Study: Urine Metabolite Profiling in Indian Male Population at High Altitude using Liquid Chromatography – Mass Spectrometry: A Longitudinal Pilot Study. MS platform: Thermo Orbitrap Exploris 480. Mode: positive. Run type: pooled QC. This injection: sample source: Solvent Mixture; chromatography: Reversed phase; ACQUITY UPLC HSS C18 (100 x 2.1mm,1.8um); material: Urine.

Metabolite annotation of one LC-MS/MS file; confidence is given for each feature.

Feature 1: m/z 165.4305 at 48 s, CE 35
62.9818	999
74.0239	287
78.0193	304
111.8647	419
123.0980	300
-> Unknown.

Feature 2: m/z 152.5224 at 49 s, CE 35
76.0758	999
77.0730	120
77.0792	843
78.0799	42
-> Unknown.

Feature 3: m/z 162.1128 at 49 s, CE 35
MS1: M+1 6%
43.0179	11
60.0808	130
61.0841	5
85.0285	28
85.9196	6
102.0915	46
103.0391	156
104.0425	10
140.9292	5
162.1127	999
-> Ion formula C7H16NO3+; adduct and structure open. Estimated probability 1.00.
Peak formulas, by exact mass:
43.0179 C2H3O+
60.0808 C3H10N+
85.0285 C4H5O2+
102.0915 C5H12NO+
103.0391 C4H7O3+
162.1127 C7H16NO3+ (precursor)

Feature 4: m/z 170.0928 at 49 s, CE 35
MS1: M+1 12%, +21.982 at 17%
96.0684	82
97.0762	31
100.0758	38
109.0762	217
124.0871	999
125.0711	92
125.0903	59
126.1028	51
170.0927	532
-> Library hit: 1-Methyl-L-histidine; C7H11N3O2; [M+H]+; c1nc(CC(N)C(=O)O)cn1C. The isomer 3-methylhistidine (Cn1cncc1CC(N)C(=O)O) fits about as well. (Carboxylic acids and derivatives).
Peak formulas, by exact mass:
97.0762 C5H9N2+
109.0762 C6H9N2+
124.0871 C6H10N3+
125.0711 C6H9N2O+
170.0927 C7H12N3O2+ (precursor)

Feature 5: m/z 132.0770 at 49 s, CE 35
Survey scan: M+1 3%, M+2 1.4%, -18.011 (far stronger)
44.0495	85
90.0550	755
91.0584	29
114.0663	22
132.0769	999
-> Putatively Creatine (C4H9N3O2, [M+H]+): CN(CC(=O)O)C(=N)N. (Organic acids and derivatives > Carboxylic acids and derivatives).
Peak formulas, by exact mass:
44.0495 C2H6N+
90.0550 C3H8NO2+
114.0663 C4H8N3O+
132.0769 C4H10N3O2+ (precursor)

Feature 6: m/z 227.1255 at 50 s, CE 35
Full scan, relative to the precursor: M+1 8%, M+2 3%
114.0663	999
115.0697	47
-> Ion formula C8H15N6O2+; adduct and structure open. Estimated probability 0.98.
Peak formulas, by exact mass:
114.0663 C4H8N3O+

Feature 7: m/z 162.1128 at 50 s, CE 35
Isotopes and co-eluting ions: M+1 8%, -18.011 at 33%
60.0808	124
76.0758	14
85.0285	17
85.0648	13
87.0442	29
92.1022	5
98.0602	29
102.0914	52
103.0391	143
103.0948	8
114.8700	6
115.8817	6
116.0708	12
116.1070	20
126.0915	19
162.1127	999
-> Ion formula C7H16NO3+; adduct and structure open. Estimated probability 1.00.
Peak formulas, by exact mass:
60.0808 C3H10N+
76.0758 C3H10NO+
85.0285 C4H5O2+
85.0648 C5H9O+
87.0442 C4H7O2+
98.0602 C5H8NO+
102.0914 C5H12NO+
103.0391 C4H7O3+
116.0708 C5H10NO2+
116.1070 C6H14NO+
126.0915 C7H12NO+
162.1127 C7H16NO3+ (precursor)

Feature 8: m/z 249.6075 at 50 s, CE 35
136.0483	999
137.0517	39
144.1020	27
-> Unassigned.

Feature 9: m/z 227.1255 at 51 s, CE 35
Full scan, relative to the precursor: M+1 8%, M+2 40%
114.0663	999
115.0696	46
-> Ion formula C8H15N6O2+; adduct and structure open. Estimated probability 0.97.
Peak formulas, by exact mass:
114.0663 C4H8N3O+

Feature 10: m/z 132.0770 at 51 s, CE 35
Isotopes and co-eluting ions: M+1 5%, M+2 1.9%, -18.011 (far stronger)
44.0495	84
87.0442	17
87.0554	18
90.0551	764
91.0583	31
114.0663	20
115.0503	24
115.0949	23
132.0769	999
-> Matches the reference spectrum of Creatine. Formula C4H9N3O2, ion [M+H]+, structure CN(CC(=O)O)C(=N)N. (Organic acids and derivatives > Carboxylic acids and derivatives).
Peak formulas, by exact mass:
44.0495 C2H6N+
87.0554 C3H7N2O+
90.0551 C3H8NO2+
114.0663 C4H8N3O+
115.0503 C4H7N2O2+
132.0769 C4H10N3O2+ (precursor)

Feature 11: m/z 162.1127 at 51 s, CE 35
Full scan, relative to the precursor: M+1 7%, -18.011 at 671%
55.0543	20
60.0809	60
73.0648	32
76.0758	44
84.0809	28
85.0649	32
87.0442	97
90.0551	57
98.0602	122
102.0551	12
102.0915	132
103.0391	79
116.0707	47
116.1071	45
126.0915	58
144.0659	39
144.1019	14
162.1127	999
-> Ion formula C7H16NO3+; adduct and structure open. Estimated probability 1.00.
Peak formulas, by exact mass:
55.0543 C4H7+
60.0809 C3H10N+
73.0648 C4H9O+
76.0758 C3H10NO+
84.0809 C5H10N+
85.0649 C5H9O+
87.0442 C4H7O2+
90.0551 C3H8NO2+
98.0602 C5H8NO+
102.0551 C4H8NO2+
102.0915 C5H12NO+
103.0391 C4H7O3+
116.0707 C5H10NO2+
116.1071 C6H14NO+
126.0915 C7H12NO+
144.1019 C7H14NO2+
162.1127 C7H16NO3+ (precursor)

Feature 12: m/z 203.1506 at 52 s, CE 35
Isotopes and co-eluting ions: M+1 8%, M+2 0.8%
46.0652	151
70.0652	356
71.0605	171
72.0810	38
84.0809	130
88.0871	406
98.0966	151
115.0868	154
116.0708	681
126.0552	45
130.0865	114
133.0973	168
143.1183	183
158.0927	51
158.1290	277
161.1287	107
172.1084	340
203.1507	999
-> Formula C8H18N4O2, ion [M+H]+. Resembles Symmetric dimethylarginine (CN=C(NC)NCCCC(N)C(=O)O) but not peak for peak; possibly an isomer. Could also be N,N-dimethylarginine (CN(C)C(=N)NCCCC(N)C(=O)O). Compound class: Carboxylic acids and derivatives.
Peak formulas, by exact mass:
70.0652 C4H8N+
71.0605 C3H7N2+
72.0810 C4H10N+
88.0871 C3H10N3+
115.0868 C5H11N2O+
116.0708 C5H10NO2+
133.0973 C5H13N2O2+
158.1290 C7H16N3O+
172.1084 C7H14N3O2+
203.1507 C8H19N4O2+ (precursor)

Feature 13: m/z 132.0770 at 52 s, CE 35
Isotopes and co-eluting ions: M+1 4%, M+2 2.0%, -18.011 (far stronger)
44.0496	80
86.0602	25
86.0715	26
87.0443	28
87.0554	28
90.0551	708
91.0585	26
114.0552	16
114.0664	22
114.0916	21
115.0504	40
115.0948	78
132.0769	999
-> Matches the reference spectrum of Creatine. Formula C4H9N3O2, ion [M+H]+, structure CN(CC(=O)O)C(=N)N. Compound class: Carboxylic acids and derivatives.
Peak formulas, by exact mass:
44.0496 C2H6N+
87.0554 C3H7N2O+
90.0551 C3H8NO2+
114.0664 C4H8N3O+
115.0504 C4H7N2O2+
132.0769 C4H10N3O2+ (precursor)

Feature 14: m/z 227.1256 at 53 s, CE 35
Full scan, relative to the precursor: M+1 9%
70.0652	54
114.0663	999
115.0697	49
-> Ion formula C8H15N6O2+; adduct and structure open. Estimated probability 0.98.
Peak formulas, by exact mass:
70.0652 C4H8N+
114.0663 C4H8N3O+

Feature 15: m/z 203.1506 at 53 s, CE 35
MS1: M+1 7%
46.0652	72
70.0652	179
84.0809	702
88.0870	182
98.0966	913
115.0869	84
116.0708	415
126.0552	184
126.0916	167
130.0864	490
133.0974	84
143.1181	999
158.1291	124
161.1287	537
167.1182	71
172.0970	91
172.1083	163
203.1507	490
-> Likely formula C8H18N4O2 ([M+H]+, ion C8H19N4O2+). Likely class: Carboxylic acids and derivatives. Estimated probability 0.91.
Peak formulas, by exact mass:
46.0652 C2H8N+
70.0652 C4H8N+
84.0809 C5H10N+
88.0870 C3H10N3+
98.0966 C6H12N+
115.0869 C5H11N2O+
116.0708 C5H10NO2+
126.0916 C7H12NO+
130.0864 C6H12NO2+
133.0974 C5H13N2O2+
143.1181 C7H15N2O+
158.1291 C7H16N3O+
161.1287 C7H17N2O2+
172.1083 C7H14N3O2+
203.1507 C8H19N4O2+ (precursor)

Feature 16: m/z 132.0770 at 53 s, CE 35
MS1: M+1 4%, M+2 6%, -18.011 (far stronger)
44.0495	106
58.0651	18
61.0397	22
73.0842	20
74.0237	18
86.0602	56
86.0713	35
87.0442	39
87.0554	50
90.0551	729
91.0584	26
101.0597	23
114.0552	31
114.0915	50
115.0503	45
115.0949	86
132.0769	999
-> Formula C4H9N3O2, ion [M+H]+. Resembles Creatine (C(=N)(N)N(C)CC(=O)O) but not peak for peak; possibly an isomer. Compound class: Organic acids and derivatives > Carboxylic acids and derivatives.
Peak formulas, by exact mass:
44.0495 C2H6N+
87.0554 C3H7N2O+
90.0551 C3H8NO2+
115.0503 C4H7N2O2+
132.0769 C4H10N3O2+ (precursor)

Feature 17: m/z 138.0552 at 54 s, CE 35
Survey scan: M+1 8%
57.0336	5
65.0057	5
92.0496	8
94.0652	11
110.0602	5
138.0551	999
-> Ion formula C7H8NO2+; adduct and structure open. Likely class: Pyridines and derivatives. Estimated probability 1.00.
Peak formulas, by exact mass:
57.0336 C3H5O+
92.0496 C6H6N+
94.0652 C6H8N+
110.0602 C6H8NO+
138.0551 C7H8NO2+ (precursor)

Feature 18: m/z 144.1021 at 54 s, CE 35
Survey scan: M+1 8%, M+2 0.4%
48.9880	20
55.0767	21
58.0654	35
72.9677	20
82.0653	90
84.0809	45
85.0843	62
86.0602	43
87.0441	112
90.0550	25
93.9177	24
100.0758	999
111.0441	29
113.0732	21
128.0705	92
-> Ion formula C7H14NO2+; adduct and structure open. Estimated probability 0.99.
Peak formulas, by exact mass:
82.0653 C5H8N+
84.0809 C5H10N+
86.0602 C4H8NO+
87.0441 C4H7O2+
100.0758 C5H10NO+
128.0705 C6H10NO2+

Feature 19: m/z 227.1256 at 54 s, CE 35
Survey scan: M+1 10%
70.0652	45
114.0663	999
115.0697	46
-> Ion formula C8H15N6O2+; adduct and structure open. Estimated probability 0.98.
Peak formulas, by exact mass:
70.0652 C4H8N+
114.0663 C4H8N3O+

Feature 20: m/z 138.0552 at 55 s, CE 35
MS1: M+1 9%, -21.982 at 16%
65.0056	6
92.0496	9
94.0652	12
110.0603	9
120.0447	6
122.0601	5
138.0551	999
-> Ion formula C7H8NO2+; adduct and structure open. Likely class: Pyridines and derivatives. Estimated probability 1.00.
Peak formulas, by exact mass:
92.0496 C6H6N+
94.0652 C6H8N+
110.0603 C6H8NO+
120.0447 C7H6NO+
138.0551 C7H8NO2+ (precursor)
